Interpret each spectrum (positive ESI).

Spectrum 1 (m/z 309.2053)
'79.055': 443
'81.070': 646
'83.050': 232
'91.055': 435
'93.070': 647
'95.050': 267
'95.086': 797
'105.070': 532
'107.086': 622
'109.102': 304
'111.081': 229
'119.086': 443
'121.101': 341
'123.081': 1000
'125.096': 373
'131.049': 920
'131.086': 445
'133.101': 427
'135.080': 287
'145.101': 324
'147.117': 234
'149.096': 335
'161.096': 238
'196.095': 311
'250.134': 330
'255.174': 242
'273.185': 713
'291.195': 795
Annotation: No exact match. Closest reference: Dihydroartemisinin, CC1CCC2C(C)C(O)OC3OC4(C)CCC1C32OO4 ([M+H-H2O]+ 267.1591), shifted by +42.0470 (+C3H6). 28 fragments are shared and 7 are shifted. Ion formula C18H29O4+. The link is tentative. tR 9.5 min.
Annotated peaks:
  m/z 291.195 C18H27O3+ (loss of H2O)
  m/z 273.185 C18H25O2+ (loss of 2 H2O)
  m/z 255.174 C18H23O+ (loss of 3 H2O)
  m/z 161.096 C11H13O+
  m/z 149.096 C10H13O+
  m/z 147.117 C11H15+
  m/z 145.101 C11H13+
  m/z 135.080 C9H11O+
  m/z 133.101 C10H13+
  m/z 131.086 C10H11+
  m/z 125.096 C8H13O+
  m/z 123.081 C8H11O+
  m/z 121.101 C9H13+
  m/z 119.086 C9H11+
  m/z 109.102 C8H13+
  m/z 107.086 C8H11+
  m/z 105.070 C8H9+
  m/z 95.086 C7H11+
  m/z 95.050 C6H7O+
  m/z 93.070 C7H9+
  m/z 91.055 C7H7+
  m/z 81.070 C6H9+
  m/z 79.055 C6H7+

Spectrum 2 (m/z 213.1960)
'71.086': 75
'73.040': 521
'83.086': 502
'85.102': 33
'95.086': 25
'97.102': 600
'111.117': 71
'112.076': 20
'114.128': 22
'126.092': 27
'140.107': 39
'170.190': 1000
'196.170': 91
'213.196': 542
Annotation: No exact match. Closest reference: a known compound, CCCC1CCC2C(CCC(O)C2C)N1 ([M+H]+ 212.2009), shifted by +0.9952 (+N -CH). 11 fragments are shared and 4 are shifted. Likely C12H24N2O, observed as [M+H]+. tR 9.5 min.
Annotated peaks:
  m/z 213.196 C12H25N2O+ precursor
  m/z 170.190 C11H24N+ (loss of HNCO)
  m/z 114.128 C7H16N+ (loss of C5H9NO)
  m/z 111.117 C8H15+
  m/z 97.102 C7H13+
  m/z 95.086 C7H11+
  m/z 85.102 C6H13+
  m/z 83.086 C6H11+
  m/z 73.040 C2H5N2O+
  m/z 71.086 C5H11+

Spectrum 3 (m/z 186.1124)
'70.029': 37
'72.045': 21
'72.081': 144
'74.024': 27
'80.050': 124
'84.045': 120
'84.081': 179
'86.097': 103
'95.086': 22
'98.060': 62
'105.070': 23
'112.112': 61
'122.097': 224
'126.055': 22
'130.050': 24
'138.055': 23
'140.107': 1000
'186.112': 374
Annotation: The ion is C9H16NO3+. Likely class: Carboxylic acids and derivatives. tR 9.5 min.
Annotated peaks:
  m/z 186.112 C9H16NO3+ precursor
  m/z 140.107 C8H14NO+ (loss of CH2O2)
  m/z 122.097 C8H12N+ (loss of CH2O2 + H2O)
  m/z 112.112 C7H14N+ (loss of C2H2O3)
  m/z 98.060 C5H8NO+ (loss of C4H8O2)
  m/z 86.097 C5H12N+
  m/z 84.081 C5H10N+
  m/z 84.045 C4H6NO+
  m/z 80.050 C5H6N+
  m/z 72.081 C4H10N+

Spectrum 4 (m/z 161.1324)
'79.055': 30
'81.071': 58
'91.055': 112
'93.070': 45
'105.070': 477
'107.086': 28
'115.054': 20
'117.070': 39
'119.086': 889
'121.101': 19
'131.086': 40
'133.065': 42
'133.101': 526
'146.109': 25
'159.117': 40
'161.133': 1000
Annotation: The ion is C12H17+. tR 9.5 min.
Annotated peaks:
  m/z 161.133 C12H17+ precursor
  m/z 133.101 C10H13+ (loss of C2H4)
  m/z 131.086 C10H11+ (loss of C2H6)
  m/z 119.086 C9H11+ (loss of C3H6)
  m/z 117.070 C9H9+ (loss of C3H8)
  m/z 105.070 C8H9+ (loss of C4H8)
  m/z 93.070 C7H9+ (loss of C5H8)
  m/z 91.055 C7H7+ (loss of C5H10)
  m/z 81.071 C6H9+ (loss of C6H8)

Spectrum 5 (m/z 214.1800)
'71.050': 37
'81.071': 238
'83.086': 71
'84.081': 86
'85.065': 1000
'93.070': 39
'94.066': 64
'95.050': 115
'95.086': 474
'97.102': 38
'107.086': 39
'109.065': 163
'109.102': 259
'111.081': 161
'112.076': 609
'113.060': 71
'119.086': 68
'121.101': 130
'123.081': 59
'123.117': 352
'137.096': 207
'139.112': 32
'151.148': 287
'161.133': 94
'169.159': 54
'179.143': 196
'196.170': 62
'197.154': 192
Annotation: The ion is C12H24NO2+. tR 9.5 min.
Annotated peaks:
  m/z 197.154 C12H21O2+ (loss of NH3)
  m/z 196.170 C12H22NO+ (loss of H2O)
  m/z 179.143 C12H19O+ (loss of H2O + NH3)
  m/z 169.159 C11H21O+ (loss of CH3NO)
  m/z 161.133 C12H17+ (loss of 2 H2O + NH3)
  m/z 151.148 C11H19+ (loss of CH5NO2)
  m/z 137.096 C9H13O+ (loss of C3H11NO)
  m/z 123.117 C9H15+ (loss of C3H9NO2)
  m/z 121.101 C9H13+ (loss of C3H11NO2)
  m/z 119.086 C9H11+ (loss of C3H13NO2)
  m/z 113.060 C6H9O2+
  m/z 112.076 C6H10NO+
  m/z 111.081 C7H11O+
  m/z 109.102 C8H13+
  m/z 109.065 C7H9O+
  m/z 95.086 C7H11+
  m/z 95.050 C6H7O+
  m/z 94.066 C6H8N+
  m/z 85.065 C5H9O+
  m/z 84.081 C5H10N+
  m/z 83.086 C6H11+
  m/z 81.071 C6H9+

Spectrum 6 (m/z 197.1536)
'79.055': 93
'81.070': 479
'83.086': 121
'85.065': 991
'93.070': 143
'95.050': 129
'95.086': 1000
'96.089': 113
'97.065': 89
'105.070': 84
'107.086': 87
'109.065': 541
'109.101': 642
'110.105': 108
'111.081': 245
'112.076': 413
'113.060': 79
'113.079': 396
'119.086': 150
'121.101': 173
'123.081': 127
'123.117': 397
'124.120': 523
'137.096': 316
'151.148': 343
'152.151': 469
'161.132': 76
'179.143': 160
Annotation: The ion is C12H21O2+. Co-elutes with scan 5, which gives this ion as a fragment: possibly formed in the source. tR 9.5 min.
Annotated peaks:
  m/z 179.143 C12H19O+ (loss of H2O)
  m/z 161.132 C12H17+ (loss of 2 H2O)
  m/z 151.148 C11H19+ (loss of CH2O2)
  m/z 137.096 C9H13O+ (loss of C3H8O)
  m/z 123.117 C9H15+ (loss of C3H6O2)
  m/z 123.081 C8H11O+ (loss of C4H10O)
  m/z 121.101 C9H13+ (loss of C3H8O2)
  m/z 119.086 C9H11+ (loss of C3H10O2)
  m/z 113.060 C6H9O2+ (loss of C6H12)
  m/z 111.081 C7H11O+ (loss of C5H10O)
  m/z 109.101 C8H13+ (loss of C4H8O2)
  m/z 109.065 C7H9O+ (loss of C5H12O)
  m/z 107.086 C8H11+ (loss of C4H10O2)
  m/z 105.070 C8H9+ (loss of C4H12O2)
  m/z 97.065 C6H9O+
  m/z 95.086 C7H11+
  m/z 95.050 C6H7O+
  m/z 93.070 C7H9+
  m/z 85.065 C5H9O+
  m/z 83.086 C6H11+
  m/z 81.070 C6H9+
  m/z 79.055 C6H7+

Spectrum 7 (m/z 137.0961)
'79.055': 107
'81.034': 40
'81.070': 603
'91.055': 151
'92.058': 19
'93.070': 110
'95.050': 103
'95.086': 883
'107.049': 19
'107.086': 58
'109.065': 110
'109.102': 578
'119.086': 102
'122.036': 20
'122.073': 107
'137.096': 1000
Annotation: The ion is C9H13O+. Possibly an in-source product of scan 5. tR 9.5 min.
Annotated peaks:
  m/z 137.096 C9H13O+ precursor
  m/z 122.073 C8H10O+•
  m/z 119.086 C9H11+ (loss of H2O)
  m/z 109.102 C8H13+ (loss of CO)
  m/z 109.065 C7H9O+ (loss of C2H4)
  m/z 107.086 C8H11+ (loss of CH2O)
  m/z 95.086 C7H11+ (loss of C2H2O)
  m/z 95.050 C6H7O+ (loss of C3H6)
  m/z 93.070 C7H9+ (loss of C2H4O)
  m/z 91.055 C7H7+ (loss of C2H6O)
  m/z 81.070 C6H9+ (loss of C3H4O)
  m/z 81.034 C5H5O+ (loss of C4H8)
  m/z 79.055 C6H7+ (loss of C3H6O)

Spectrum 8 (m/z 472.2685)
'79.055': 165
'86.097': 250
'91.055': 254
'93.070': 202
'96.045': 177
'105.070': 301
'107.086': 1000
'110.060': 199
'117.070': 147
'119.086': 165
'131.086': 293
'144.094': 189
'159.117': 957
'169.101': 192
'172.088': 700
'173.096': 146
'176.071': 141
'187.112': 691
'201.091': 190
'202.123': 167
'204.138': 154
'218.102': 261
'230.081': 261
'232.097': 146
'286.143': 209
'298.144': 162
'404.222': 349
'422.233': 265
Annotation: The ion is C27H38NO6+. tR 9.6 min.
Annotated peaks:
  m/z 422.233 C26H32NO4+ (loss of CH6O2)
  m/z 404.222 C26H30NO3+ (loss of CH8O3)
  m/z 298.144 C18H20NO3+
  m/z 286.143 C17H20NO3+
  m/z 232.097 C13H14NO3+
  m/z 230.081 C13H12NO3+
  m/z 204.138 C13H18NO+
  m/z 202.123 C13H16NO+
  m/z 201.091 C13H13O2+
  m/z 187.112 C13H15O+
  m/z 176.071 C10H10NO2+
  m/z 173.096 C12H13O+
  m/z 172.088 C12H12O+•
  m/z 169.101 C13H13+
  m/z 159.117 C12H15+
  m/z 144.094 C11H12+•
  m/z 131.086 C10H11+
  m/z 119.086 C9H11+
  m/z 117.070 C9H9+
  m/z 110.060 C6H8NO+
  m/z 107.086 C8H11+
  m/z 105.070 C8H9+
  m/z 96.045 C5H6NO+
  m/z 93.070 C7H9+
  m/z 91.055 C7H7+
  m/z 86.097 C5H12N+
  m/z 79.055 C6H7+

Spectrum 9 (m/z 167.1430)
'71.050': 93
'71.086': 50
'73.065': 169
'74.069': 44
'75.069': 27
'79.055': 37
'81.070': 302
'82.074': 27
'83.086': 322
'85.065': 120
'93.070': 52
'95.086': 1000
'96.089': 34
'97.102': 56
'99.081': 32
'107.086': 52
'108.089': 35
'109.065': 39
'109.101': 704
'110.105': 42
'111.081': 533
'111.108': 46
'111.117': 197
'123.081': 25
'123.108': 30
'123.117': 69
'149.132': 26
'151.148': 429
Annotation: The ion is C11H19O+. tR 9.6 min.
Annotated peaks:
  m/z 123.117 C9H15+ (loss of C2H4O)
  m/z 111.117 C8H15+ (loss of C3H4O)
  m/z 111.081 C7H11O+ (loss of C4H8)
  m/z 109.101 C8H13+ (loss of C3H6O)
  m/z 107.086 C8H11+ (loss of C3H8O)
  m/z 97.102 C7H13+ (loss of C4H6O)
  m/z 95.086 C7H11+ (loss of C4H8O)
  m/z 93.070 C7H9+ (loss of C4H10O)
  m/z 85.065 C5H9O+ (loss of C6H10)
  m/z 83.086 C6H11+ (loss of C5H8O)
  m/z 81.070 C6H9+ (loss of C5H10O)
  m/z 73.065 C4H9O+ (loss of C7H10)
  m/z 71.086 C5H11+ (loss of C6H8O)
  m/z 71.050 C4H7O+ (loss of C7H12)

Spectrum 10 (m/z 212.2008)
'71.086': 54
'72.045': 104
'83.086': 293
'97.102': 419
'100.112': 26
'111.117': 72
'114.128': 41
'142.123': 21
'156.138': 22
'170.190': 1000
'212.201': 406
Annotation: C13H26NO+; most likely C13H25NO as [M+H]+. No structure assigned. tR 9.8 min.
Chance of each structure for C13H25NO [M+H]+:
  N-undec-10-enylacetamide, C=CCCCCCCCCCNC(C)=O 45%
  other 55%
Annotated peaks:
  m/z 212.201 C13H26NO+ precursor
  m/z 170.190 C11H24N+ (loss of C2H2O)
  m/z 114.128 C7H16N+ (loss of C6H10O)
  m/z 111.117 C8H15+
  m/z 97.102 C7H13+
  m/z 83.086 C6H11+
  m/z 72.045 C3H6NO+
  m/z 71.086 C5H11+

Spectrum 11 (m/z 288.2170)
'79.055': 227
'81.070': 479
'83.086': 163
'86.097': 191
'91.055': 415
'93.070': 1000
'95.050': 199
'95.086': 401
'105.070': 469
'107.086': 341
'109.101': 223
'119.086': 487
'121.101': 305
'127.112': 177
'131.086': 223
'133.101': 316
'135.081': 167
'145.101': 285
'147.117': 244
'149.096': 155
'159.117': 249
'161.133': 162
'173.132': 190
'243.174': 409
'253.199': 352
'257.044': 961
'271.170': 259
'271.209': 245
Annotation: C15H30NO4+; most likely C15H26O4 as [M+NH4]+. No structure assigned. tR 9.8 min.
Annotated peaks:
  m/z 173.132 C13H17+
  m/z 161.133 C12H17+
  m/z 159.117 C12H15+
  m/z 149.096 C10H13O+
  m/z 147.117 C11H15+
  m/z 145.101 C11H13+
  m/z 135.081 C9H11O+
  m/z 133.101 C10H13+
  m/z 131.086 C10H11+
  m/z 127.112 C8H15O+
  m/z 121.101 C9H13+
  m/z 119.086 C9H11+
  m/z 109.101 C8H13+
  m/z 107.086 C8H11+
  m/z 105.070 C8H9+
  m/z 95.086 C7H11+
  m/z 95.050 C6H7O+
  m/z 93.070 C7H9+
  m/z 91.055 C7H7+
  m/z 83.086 C6H11+
  m/z 81.070 C6H9+
  m/z 79.055 C6H7+

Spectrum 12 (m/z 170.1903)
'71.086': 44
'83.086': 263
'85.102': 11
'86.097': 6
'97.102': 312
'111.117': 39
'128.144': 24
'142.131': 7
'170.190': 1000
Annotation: The ion is C11H24N+. tR 9.8 min.
Annotated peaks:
  m/z 170.190 C11H24N+ precursor
  m/z 128.144 C8H18N+ (loss of C3H6)
  m/z 111.117 C8H15+ (loss of C3H9N)
  m/z 97.102 C7H13+ (loss of C4H11N)
  m/z 83.086 C6H11+ (loss of C5H13N)
  m/z 71.086 C5H11+ (loss of C6H13N)

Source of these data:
Species: Streptomyces scabies
Instrument: Q Exactive
Sample: medium: MYM; genotype: knockout; extract: methanol
Data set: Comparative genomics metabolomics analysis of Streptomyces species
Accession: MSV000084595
